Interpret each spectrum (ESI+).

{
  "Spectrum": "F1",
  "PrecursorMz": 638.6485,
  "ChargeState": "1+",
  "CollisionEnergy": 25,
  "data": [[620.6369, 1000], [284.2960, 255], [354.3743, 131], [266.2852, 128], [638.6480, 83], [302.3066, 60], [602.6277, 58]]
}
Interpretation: Ion C41H84NO3+, likely [M+H]+ of C41H83NO3; structure open. Class: Sphingolipids. (p = 1.00). RT = 882 s.
Peaks: 638.6480 C41H84NO3+ (precursor); 620.6369 C41H82NO2+ (loss of H2O); 602.6277 C41H80NO+ (loss of 2 H2O)

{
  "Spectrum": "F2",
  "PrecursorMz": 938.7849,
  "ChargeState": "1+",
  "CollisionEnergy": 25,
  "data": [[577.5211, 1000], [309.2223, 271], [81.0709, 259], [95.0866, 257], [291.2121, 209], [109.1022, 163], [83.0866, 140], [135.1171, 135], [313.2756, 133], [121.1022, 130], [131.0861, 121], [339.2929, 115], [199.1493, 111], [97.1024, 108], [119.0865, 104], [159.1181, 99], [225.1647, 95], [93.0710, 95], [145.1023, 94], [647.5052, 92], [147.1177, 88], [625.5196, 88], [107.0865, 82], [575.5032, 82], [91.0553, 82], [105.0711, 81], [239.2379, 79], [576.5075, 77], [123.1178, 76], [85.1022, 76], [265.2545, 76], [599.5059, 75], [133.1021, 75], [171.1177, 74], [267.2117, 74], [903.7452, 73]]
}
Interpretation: Ion C59H104NO7+; neutral C59H100O7, RDBE 10; structure open. RT = 887 s.
Peaks: 339.2929 C21H39O3+; 313.2756 C19H37O3+; 291.2121 C22H27+; 265.2545 C18H33O+; 225.1647 C17H21+; 199.1493 C15H19+; 171.1177 C13H15+; 159.1181 C12H15+; 147.1177 C11H15+; 145.1023 C11H13+; 135.1171 C10H15+; 133.1021 C10H13+; 131.0861 C10H11+; 123.1178 C9H15+; 121.1022 C9H13+; 119.0865 C9H11+; 109.1022 C8H13+; 107.0865 C8H11+; 105.0711 C8H9+; 97.1024 C7H13+; 95.0866 C7H11+; 93.0710 C7H9+; 91.0553 C7H7+; 85.1022 C6H13+; 83.0866 C6H11+; 81.0709 C6H9+

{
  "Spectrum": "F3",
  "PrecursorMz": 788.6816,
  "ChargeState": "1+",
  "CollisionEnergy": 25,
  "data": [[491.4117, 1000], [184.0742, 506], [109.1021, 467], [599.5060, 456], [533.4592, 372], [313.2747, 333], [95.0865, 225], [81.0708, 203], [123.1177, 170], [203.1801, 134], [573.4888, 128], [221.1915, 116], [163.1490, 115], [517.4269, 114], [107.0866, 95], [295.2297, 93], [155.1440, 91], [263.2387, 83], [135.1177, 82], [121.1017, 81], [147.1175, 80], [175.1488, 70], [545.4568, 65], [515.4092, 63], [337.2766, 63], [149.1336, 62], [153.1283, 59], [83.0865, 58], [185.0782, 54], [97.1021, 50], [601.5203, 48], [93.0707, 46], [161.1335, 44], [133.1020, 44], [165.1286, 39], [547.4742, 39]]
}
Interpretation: triacylglycerol; TG 46:4; C49H86O6; [M+NH4]+. RT = 897 s.
Peaks: 599.5060 C39H67O4+; 533.4592 C34H61O4+; 491.4117 C31H55O4+; 337.2766 C21H37O3+; 295.2297 C18H31O3+; 263.2387 C18H31O+; 221.1915 C15H25O+; 175.1488 C13H19+; 163.1490 C12H19+; 161.1335 C12H17+; 155.1440 C10H19O+; 153.1283 C10H17O+; 149.1336 C11H17+; 147.1175 C11H15+; 135.1177 C10H15+; 133.1020 C10H13+; 123.1177 C9H15+; 121.1017 C9H13+; 109.1021 C8H13+; 107.0866 C8H11+; 97.1021 C7H13+; 95.0865 C7H11+; 93.0707 C7H9+; 83.0865 C6H11+; 81.0708 C6H9+

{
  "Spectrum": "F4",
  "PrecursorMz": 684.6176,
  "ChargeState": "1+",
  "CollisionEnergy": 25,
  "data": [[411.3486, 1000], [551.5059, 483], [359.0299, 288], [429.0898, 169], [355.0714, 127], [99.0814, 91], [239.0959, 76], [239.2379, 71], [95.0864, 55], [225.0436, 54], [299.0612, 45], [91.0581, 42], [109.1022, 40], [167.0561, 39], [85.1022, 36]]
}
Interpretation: Level 3: TG 38:0 | C41H78O6 | [M+NH4]+. Sum composition; the individual chains are not resolved. RT = 889 s.
Peaks: 551.5059 C35H67O4+; 99.0814 C6H11O+; 95.0864 C7H11+

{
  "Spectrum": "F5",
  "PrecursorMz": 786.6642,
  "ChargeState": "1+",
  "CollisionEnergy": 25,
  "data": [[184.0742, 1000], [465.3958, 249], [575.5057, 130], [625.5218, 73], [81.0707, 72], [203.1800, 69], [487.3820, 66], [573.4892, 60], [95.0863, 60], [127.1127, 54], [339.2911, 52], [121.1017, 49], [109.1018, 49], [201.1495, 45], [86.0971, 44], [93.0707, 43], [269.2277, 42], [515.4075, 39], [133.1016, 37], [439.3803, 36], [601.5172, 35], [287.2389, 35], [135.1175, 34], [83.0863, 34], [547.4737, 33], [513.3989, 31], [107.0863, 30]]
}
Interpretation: Level 3: TG 46:5 | C49H84O6 | [M+NH4]+. Sum composition; the individual chains are not resolved. RT = 879 s.
Peaks: 625.5218 C41H69O4+; 487.3820 C31H51O4+; 339.2911 C21H39O3+; 269.2277 C20H29+; 201.1495 C11H21O3+; 127.1127 C8H15O+; 121.1017 C9H13+; 109.1018 C8H13+; 95.0863 C7H11+; 93.0707 C7H9+; 81.0707 C6H9+

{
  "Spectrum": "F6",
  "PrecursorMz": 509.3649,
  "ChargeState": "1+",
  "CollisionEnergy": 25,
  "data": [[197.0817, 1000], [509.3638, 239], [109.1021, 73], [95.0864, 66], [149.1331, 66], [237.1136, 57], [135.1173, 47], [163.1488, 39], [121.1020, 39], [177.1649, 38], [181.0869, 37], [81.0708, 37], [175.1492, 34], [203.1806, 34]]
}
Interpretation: Best ion formula, uncertain: C33H49O4+. (p = 0.59). RT = 900 s.
Peaks: 509.3638 C33H49O4+ (precursor); 237.1136 C13H17O4+; 197.0817 C10H13O4+; 149.1331 C11H17+; 135.1173 C10H15+; 109.1021 C8H13+; 95.0864 C7H11+

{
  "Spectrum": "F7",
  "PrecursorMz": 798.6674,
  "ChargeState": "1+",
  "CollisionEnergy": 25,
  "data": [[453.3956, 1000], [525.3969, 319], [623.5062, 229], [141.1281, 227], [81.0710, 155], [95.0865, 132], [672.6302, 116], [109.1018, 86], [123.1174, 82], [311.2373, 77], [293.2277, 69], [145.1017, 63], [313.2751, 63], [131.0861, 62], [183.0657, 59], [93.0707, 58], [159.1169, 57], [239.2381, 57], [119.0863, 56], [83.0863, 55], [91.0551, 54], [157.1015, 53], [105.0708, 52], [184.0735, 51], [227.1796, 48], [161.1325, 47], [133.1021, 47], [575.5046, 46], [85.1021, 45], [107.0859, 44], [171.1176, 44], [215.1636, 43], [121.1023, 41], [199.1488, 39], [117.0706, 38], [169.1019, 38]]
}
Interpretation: [M+NH4]+ of TG 47:6, C50H84O6 (rule-based lipid annotation). RT = 882 s.
Peaks: 623.5062 C41H67O4+; 525.3969 C34H53O4+; 313.2751 C19H37O3+; 293.2277 C22H29+; 239.2381 C16H31O+; 171.1176 C13H15+; 145.1017 C11H13+; 141.1281 C9H17O+; 133.1021 C10H13+; 131.0861 C10H11+; 123.1174 C9H15+; 121.1023 C9H13+; 119.0863 C9H11+; 109.1018 C8H13+; 107.0859 C8H11+; 105.0708 C8H9+; 95.0865 C7H11+; 93.0707 C7H9+; 91.0551 C7H7+; 85.1021 C6H13+; 83.0863 C6H11+; 81.0710 C6H9+

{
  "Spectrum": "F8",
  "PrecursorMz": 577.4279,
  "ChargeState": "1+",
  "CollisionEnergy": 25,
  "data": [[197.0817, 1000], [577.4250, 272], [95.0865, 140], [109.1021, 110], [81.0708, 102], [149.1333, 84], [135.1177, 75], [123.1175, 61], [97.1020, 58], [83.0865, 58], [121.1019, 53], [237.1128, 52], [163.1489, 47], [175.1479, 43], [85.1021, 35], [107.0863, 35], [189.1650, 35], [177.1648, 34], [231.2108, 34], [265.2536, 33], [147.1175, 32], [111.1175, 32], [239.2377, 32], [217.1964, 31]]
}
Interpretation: Composition C38H57O4+; not identified further. Class: Prenol lipids. (p = 0.96). RT = 899 s.
Peaks: 577.4250 C38H57O4+ (precursor); 197.0817 C10H13O4+; 163.1489 C12H19+; 149.1333 C11H17+; 135.1177 C10H15+; 123.1175 C9H15+; 121.1019 C9H13+; 109.1021 C8H13+; 97.1020 C7H13+; 95.0865 C7H11+; 83.0865 C6H11+; 81.0708 C6H9+

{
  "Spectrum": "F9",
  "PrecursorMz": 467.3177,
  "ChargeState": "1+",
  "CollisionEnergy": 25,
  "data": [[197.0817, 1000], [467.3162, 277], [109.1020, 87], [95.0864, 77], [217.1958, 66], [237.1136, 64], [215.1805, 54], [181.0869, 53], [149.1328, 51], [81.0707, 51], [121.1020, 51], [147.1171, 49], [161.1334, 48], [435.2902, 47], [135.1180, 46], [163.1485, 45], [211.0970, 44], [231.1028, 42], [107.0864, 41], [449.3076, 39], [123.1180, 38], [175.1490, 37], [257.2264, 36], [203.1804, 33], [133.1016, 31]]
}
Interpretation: Composition C30H43O4+; not identified further. (p = 0.90). RT = 899 s.
Peaks: 467.3162 C30H43O4+ (precursor); 237.1136 C13H17O4+; 231.1028 C14H15O3+; 215.1805 C16H23+; 197.0817 C10H13O4+; 181.0869 C10H13O3+; 161.1334 C12H17+; 147.1171 C11H15+; 135.1180 C10H15+; 121.1020 C9H13+; 109.1020 C8H13+; 107.0864 C8H11+; 95.0864 C7H11+; 81.0707 C6H9+

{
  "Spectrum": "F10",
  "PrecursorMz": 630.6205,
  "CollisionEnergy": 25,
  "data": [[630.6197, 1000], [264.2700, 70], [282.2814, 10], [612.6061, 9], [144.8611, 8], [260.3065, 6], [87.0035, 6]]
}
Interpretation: No annotation. RT = 884 s

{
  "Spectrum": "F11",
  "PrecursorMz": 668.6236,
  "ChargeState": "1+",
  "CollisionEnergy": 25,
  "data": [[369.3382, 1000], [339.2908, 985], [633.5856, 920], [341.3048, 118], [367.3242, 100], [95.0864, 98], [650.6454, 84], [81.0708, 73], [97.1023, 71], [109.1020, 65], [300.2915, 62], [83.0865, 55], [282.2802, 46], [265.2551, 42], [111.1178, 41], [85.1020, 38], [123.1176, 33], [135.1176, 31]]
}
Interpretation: diacylglycerol; DG 18:1_20:0; C41H78O5; [M+NH4]+. RT = 874 s.
Peaks: 633.5856 C41H77O4+ (loss of H2O + NH3); 369.3382 C23H45O3+; 367.3242 C23H43O3+; 300.2915 C18H38NO2+; 265.2551 C18H33O+; 111.1178 C8H15+; 109.1020 C8H13+; 97.1023 C7H13+; 95.0864 C7H11+; 83.0865 C6H11+; 81.0708 C6H9+

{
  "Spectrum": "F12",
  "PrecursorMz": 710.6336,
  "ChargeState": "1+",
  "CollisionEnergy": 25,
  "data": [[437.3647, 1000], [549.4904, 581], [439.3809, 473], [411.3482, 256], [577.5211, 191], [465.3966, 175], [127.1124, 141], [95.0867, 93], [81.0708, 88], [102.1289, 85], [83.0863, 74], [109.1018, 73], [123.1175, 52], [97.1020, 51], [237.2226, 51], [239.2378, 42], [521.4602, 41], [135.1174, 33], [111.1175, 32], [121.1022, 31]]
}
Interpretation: Lipid: TG 40:1 (C43H80O6, [M+NH4]+). Sum composition; the individual chains are not resolved. RT = 885 s.
Peaks: 549.4904 C35H65O4+; 521.4602 C33H61O4+; 465.3966 C29H53O4+; 439.3809 C27H51O4+; 437.3647 C27H49O4+; 237.2226 C16H29O+; 127.1124 C8H15O+; 123.1175 C9H15+; 109.1018 C8H13+; 102.1289 C6H16N+; 97.1020 C7H13+; 95.0867 C7H11+; 83.0863 C6H11+; 81.0708 C6H9+

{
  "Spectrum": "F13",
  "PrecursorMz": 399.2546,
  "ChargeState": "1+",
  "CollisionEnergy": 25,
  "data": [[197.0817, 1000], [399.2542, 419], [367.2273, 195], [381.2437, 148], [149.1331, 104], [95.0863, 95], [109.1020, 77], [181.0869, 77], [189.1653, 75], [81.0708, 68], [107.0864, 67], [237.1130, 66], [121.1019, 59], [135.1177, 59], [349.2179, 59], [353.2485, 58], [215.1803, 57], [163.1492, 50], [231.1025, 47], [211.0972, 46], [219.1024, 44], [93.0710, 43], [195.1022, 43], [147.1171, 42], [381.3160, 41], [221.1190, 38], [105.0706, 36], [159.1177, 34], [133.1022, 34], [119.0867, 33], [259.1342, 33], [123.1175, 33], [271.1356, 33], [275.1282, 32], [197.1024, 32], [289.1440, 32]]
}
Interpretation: Composition C25H35O4+; not identified further. (p = 0.98). RT = 899 s.
Peaks: 399.2542 C25H35O4+ (precursor); 349.2179 C24H29O2+ (loss of CH6O2); 215.1803 C16H23+; 197.0817 C10H13O4+; 189.1653 C14H21+; 181.0869 C10H13O3+; 163.1492 C12H19+; 149.1331 C11H17+; 135.1177 C10H15+; 121.1019 C9H13+; 109.1020 C8H13+; 107.0864 C8H11+; 95.0863 C7H11+; 93.0710 C7H9+; 81.0708 C6H9+

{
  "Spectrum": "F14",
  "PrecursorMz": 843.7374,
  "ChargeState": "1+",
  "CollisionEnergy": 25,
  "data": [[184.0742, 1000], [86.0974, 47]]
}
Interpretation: Composition C49H100N2O6P+; not identified further. Class: Sphingolipids. (p = 0.99). RT = 873 s.
Peaks: 184.0742 C5H15NO4P+; 86.0974 C5H12N+

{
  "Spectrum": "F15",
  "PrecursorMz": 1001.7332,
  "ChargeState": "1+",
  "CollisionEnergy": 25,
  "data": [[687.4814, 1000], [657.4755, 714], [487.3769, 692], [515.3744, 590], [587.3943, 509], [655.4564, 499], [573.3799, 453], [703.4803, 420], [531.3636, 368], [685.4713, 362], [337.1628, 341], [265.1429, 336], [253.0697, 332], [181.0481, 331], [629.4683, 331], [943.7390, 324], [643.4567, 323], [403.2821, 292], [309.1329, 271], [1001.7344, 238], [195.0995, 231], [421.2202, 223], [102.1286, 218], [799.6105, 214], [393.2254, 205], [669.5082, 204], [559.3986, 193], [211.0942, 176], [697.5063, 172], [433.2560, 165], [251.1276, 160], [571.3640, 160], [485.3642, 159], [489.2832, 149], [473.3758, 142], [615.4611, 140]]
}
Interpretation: Unknown. RT = 889 s

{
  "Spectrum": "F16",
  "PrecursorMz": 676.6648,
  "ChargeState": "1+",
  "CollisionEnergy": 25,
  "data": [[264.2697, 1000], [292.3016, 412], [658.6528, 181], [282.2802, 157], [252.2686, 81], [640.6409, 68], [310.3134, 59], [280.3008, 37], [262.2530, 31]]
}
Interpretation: ceramide; Cer 44:2;O2; C44H85NO3; [M+H]+. RT = 887 s.
Peaks: 658.6528 C44H84NO2+ (loss of H2O); 310.3134 C20H40NO+; 292.3016 C20H38N+; 264.2697 C18H34N+

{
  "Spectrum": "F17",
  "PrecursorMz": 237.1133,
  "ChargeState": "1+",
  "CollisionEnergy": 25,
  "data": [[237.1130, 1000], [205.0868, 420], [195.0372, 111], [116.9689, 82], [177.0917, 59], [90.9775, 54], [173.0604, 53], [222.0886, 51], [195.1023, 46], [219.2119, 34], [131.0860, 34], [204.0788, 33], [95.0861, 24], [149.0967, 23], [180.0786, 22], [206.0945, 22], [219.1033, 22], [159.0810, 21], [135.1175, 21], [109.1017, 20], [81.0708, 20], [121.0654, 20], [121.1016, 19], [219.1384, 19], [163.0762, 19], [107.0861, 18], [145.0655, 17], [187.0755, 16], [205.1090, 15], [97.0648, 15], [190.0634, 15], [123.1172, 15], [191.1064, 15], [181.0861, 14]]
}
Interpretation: Composition C13H17O4+; not identified further. (p = 1.00). RT = 897 s.
Peaks: 237.1130 C13H17O4+ (precursor); 219.1033 C13H15O3+ (loss of H2O); 205.0868 C12H13O3+ (loss of CH4O); 195.1023 C11H15O3+ (loss of C2H2O); 177.0917 C11H13O2+ (loss of C2H4O2); 173.0604 C11H9O2+ (loss of C2H8O2); 163.0762 C10H11O2+ (loss of C3H6O2); 159.0810 C11H11O+ (loss of C2H6O3); 149.0967 C10H13O+ (loss of C3H4O3); 145.0655 C10H9O+ (loss of C3H8O3); 135.1175 C10H15+; 131.0860 C10H11+; 121.1016 C9H13+; 121.0654 C8H9O+; 109.1017 C8H13+; 107.0861 C8H11+; 95.0861 C7H11+; 81.0708 C6H9+

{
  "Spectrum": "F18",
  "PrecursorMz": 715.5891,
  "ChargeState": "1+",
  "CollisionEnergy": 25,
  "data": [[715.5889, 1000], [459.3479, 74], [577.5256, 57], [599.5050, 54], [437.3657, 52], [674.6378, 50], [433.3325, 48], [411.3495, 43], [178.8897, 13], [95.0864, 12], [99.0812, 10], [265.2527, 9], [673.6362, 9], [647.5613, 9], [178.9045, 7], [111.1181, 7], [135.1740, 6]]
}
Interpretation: Ion C43H80NaO6+, likely [M+Na]+ of C43H80O6; structure open. Class: Glycerolipids. (p = 0.92). RT = 890 s.
Peaks: 715.5889 C43H80NaO6+ (precursor); 647.5613 C39H76NaO5+ (loss of C4H4O); 599.5050 C37H68NaO4+; 577.5256 C37H69O4+; 459.3479 C27H48NaO4+; 433.3325 C25H46NaO4+; 265.2527 C16H34NaO+; 111.1181 C8H15+; 99.0812 C6H11O+; 95.0864 C7H11+

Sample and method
Acquired on: Thermo Q Exactive Plus Orbitrap
Method: positive mode, reversed phase C18
Run type: pooled QC
This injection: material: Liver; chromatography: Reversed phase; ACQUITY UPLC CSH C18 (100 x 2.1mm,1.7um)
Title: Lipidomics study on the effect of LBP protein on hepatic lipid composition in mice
